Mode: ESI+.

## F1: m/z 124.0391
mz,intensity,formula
50.016,43,
51.023,72,C4H3+ (loss of C2H3NO2)
52.018,100,C3H2N+ (loss of C3H4O2)
52.030,31,
53.022,7,
53.038,22,C4H5+ (loss of C2HNO2)
55.934,25,
78.031,10,
79.041,6,
80.050,6,
What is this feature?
Putatively nicotinic acid (C6H5NO2, [M+H]+): O=C(O)c1cccnc1. Class: Pyridines and derivatives. Eluted at 0.5 min.

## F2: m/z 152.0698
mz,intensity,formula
50.014,45,
51.023,100,C4H3+ (loss of C4H7NO2)
53.012,18,
53.038,68,C4H5+ (loss of C4H5NO2)
54.044,7,
56.048,13,C3H6N+ (loss of C5H4O2)
58.993,6,
63.022,25,C5H3+ (loss of C3H7NO2)
65.038,33,C5H5+ (loss of C3H5NO2)
67.038,8,
77.037,4,
78.033,24,C5H4N+ (loss of C3H6O2)
79.035,4,
80.049,54,C5H6N+ (loss of C3H4O2)
94.062,3,
Best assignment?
Composition C8H10NO2+; not identified further. (p = 1.00). Eluted at 0.5 min.

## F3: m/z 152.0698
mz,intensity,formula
51.022,37,C4H3+ (loss of C4H7NO2)
52.018,35,C3H2N+ (loss of C5H8O2)
53.000,22,
53.038,100,C4H5+ (loss of C4H5NO2)
55.025,19,
55.933,22,
63.021,3,
67.040,13,
70.029,20,C3H4NO+ (loss of C5H6O)
74.015,20,
77.035,17,
80.048,24,C5H6N+ (loss of C3H4O2)
Which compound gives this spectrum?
C8H10NO2+; most likely C8H9NO2 as [M+H]+. No structure assigned. (p = 0.97). Eluted at 0.5 min.

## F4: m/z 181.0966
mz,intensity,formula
51.938,8,
55.937,20,
56.049,65,C3H6N+ (loss of C6H7NO2)
57.941,46,
68.051,5,C4H6N+ (loss of C5H7NO2)
70.064,100,C4H8N+ (loss of C5H5NO2)
177.939,3,
Annotation?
Composition C9H13N2O2+; not identified further. (p = 0.99). Eluted at 0.5 min.

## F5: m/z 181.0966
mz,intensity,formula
51.939,10,
53.037,25,C4H5+ (loss of C5H8N2O2)
55.037,16,
55.934,19,
56.049,25,C3H6N+ (loss of C6H7NO2)
58.065,9,C3H8N+ (loss of C6H5NO2)
65.022,12,
68.050,43,C4H6N+ (loss of C5H7NO2)
70.064,100,C4H8N+ (loss of C5H5NO2)
71.064,8,
What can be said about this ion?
Composition C9H13N2O2+; not identified further. (p = 0.99). Eluted at 0.5 min.

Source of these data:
Source: Antarctic bacteria
Mass spectrometer: Agilent QTOF
Preparation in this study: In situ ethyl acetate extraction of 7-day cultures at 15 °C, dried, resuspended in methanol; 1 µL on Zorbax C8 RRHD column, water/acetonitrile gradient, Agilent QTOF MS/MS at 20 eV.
Sample metadata: medium: YES; treatment: lipopolysaccharide (LPS)
Study: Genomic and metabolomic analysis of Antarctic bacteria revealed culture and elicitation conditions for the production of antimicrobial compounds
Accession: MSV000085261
